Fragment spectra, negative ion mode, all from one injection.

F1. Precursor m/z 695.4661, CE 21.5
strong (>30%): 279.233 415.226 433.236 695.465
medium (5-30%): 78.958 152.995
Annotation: Lipid: PA 18:2_18:2 (C39H69O8P, [M-H]-). Retention time: 12.7 min.

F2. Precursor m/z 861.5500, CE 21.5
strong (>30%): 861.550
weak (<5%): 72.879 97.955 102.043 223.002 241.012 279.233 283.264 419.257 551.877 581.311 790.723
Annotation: Level 3: PI 18:0_18:2 | C45H83O13P | [M-H]-. Retention time: 13.8 min.

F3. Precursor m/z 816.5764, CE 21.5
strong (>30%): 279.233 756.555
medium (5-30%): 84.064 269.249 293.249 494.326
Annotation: phosphatidylcholine; PC 17:0_18:2; C43H82NO8P; [M+HCOO]-. Retention time: 13.7 min.

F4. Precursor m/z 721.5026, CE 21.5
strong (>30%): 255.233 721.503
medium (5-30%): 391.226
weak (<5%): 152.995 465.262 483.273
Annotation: phosphatidylglycerol (or its isomer BMP); PG 16:0_16:0; C38H75O10P; [M-H]-. The spectrum gives chain length, not branching or attachment site. Retention time: 13.6 min.

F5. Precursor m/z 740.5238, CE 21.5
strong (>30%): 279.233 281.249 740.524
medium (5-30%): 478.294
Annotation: Level 3: PE 18:1_18:2 | C41H76NO8P | [M-H]-. Retention time: 13.6 min.

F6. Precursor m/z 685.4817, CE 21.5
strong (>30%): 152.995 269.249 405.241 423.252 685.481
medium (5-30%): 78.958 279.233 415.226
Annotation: Head-group and chain ions give phosphatidic acid: PA 17:0_18:2, C38H71O8P, [M-H]-. Retention time: 14.0 min.

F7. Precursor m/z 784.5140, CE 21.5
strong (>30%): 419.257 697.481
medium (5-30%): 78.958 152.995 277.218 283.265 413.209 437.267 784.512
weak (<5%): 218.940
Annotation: [M-H]- of PS 18:0_18:3, C42H76NO10P (rule-based lipid annotation). Chain lengths come from the fragments; sn-positions and double-bond positions are open. Retention time: 12.7 min.

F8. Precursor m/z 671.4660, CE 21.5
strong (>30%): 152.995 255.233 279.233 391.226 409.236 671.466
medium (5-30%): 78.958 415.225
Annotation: phosphatidic acid; PA 16:0_18:2; C37H69O8P; [M-H]-. Retention time: 13.3 min.

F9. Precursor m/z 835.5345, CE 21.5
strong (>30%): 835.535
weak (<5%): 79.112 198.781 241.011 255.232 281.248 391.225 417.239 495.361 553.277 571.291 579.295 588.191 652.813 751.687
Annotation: Lipid: PI 16:0_18:1 (C43H81O13P, [M-H]-). Retention time: 13.2 min.

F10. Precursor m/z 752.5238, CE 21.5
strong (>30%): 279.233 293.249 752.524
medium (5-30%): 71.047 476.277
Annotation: [M-H]- of PE 18:2_19:2, C42H76NO8P (rule-based lipid annotation). Double-bond positions are not determined. Retention time: 12.8 min.

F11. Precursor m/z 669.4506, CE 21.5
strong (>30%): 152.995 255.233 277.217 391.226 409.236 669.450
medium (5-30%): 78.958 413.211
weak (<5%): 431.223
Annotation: [M-H]- of PA 16:0_18:3, C37H67O8P (rule-based lipid annotation). Retention time: 12.6 min.

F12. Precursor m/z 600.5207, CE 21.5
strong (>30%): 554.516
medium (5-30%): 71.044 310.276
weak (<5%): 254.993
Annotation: Composition C35H70NO6-; not identified further. Class: Sphingolipids. Retention time: 13.3 min.

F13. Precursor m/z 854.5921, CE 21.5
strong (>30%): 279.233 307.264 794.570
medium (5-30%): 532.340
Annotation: PC 18:2_20:2, C46H84NO8P, [M+HCOO]-; phosphatidylcholine by its class-specific fragments. Double-bond positions are not determined. Retention time: 13.5 min.

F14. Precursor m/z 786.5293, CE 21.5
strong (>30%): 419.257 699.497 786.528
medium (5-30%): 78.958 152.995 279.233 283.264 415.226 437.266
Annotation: Composition C42H77NO10P-; not identified further. Class: Glycerophospholipids. Retention time: 14.1 min.

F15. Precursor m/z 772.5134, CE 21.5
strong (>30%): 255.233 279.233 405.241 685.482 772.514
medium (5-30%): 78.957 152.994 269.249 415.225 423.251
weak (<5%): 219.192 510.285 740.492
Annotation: phosphatidylserine; PS 17:0_18:2; C41H76NO10P; [M-H]-. Double-bond positions are not determined. Retention time: 12.7 min.

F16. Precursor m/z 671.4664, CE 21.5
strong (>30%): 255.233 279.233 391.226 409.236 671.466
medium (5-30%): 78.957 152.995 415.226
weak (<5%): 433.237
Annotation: phosphatidic acid; PA 16:0_18:2; C37H69O8P; [M-H]-. Retention time: 14.0 min.

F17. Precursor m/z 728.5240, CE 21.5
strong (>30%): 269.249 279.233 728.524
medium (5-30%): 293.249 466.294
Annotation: Level 3: PE 17:0_18:2 | C40H76NO8P | [M-H]-. Retention time: 14.2 min.

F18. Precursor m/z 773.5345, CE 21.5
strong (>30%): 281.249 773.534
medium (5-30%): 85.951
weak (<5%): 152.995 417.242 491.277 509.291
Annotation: phosphatidylglycerol (or its isomer BMP); PG 18:1_18:1; C42H79O10P; [M-H]-. Chain lengths come from the fragments; sn-positions and double-bond positions are open. Retention time: 13.7 min.

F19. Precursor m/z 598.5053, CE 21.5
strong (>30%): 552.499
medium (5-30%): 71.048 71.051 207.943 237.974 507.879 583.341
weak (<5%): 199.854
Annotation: Composition C35H68NO6-; not identified further. Class: Sphingolipids. Retention time: 13.4 min.

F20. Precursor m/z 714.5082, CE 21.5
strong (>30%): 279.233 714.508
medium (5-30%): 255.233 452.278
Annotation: [M-H]- of PE 16:0_18:2, C39H74NO8P (rule-based lipid annotation). Double-bond positions are not determined. Retention time: 13.5 min.

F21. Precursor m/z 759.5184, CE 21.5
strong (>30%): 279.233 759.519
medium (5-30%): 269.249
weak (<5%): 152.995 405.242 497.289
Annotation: Lipid: PG 17:0_18:2 (C41H77O10P, [M-H]-). Retention time: 13.0 min.

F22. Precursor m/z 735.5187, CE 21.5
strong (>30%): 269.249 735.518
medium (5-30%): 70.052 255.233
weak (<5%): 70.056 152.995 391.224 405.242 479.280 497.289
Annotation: phosphatidylglycerol (or its isomer BMP); PG 16:0_17:0; C39H77O10P; [M-H]-. Branching and the place of the chain on the backbone are not determined. Retention time: 14.2 min.

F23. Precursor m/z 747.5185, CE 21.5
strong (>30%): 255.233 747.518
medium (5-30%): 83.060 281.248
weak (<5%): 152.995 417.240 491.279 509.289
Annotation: Head-group and chain ions give phosphatidylglycerol (or its isomer BMP): PG 16:0_18:1, C40H77O10P, [M-H]-. Chain lengths come from the fragments; sn-positions and double-bond positions are open. Retention time: 13.6 min.

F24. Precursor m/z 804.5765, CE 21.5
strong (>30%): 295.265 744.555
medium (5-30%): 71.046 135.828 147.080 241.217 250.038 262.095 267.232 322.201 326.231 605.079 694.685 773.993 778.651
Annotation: Lipid: PC 15:0_19:1 (C42H82NO8P, [M+HCOO]-). Retention time: 13.9 min.

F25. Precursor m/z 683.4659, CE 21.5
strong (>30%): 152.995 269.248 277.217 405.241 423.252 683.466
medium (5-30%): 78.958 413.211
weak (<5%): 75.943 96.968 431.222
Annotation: Level 3: PA 17:0_18:3 | C38H69O8P | [M-H]-. Retention time: 12.7 min.

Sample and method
Species: Solanum lycopersicum
MS platform: Thermo Q Exactive Plus Orbitrap
Preparation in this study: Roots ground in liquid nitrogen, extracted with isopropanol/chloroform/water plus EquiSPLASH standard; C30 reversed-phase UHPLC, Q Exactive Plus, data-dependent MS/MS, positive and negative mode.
Sample: extract: isopropanol/chloroform/methanol lipid extraction; treatment: control (no waterlogging); method: C30 reversed phase, negative mode; material: roots; strain: Moneymaker
Study: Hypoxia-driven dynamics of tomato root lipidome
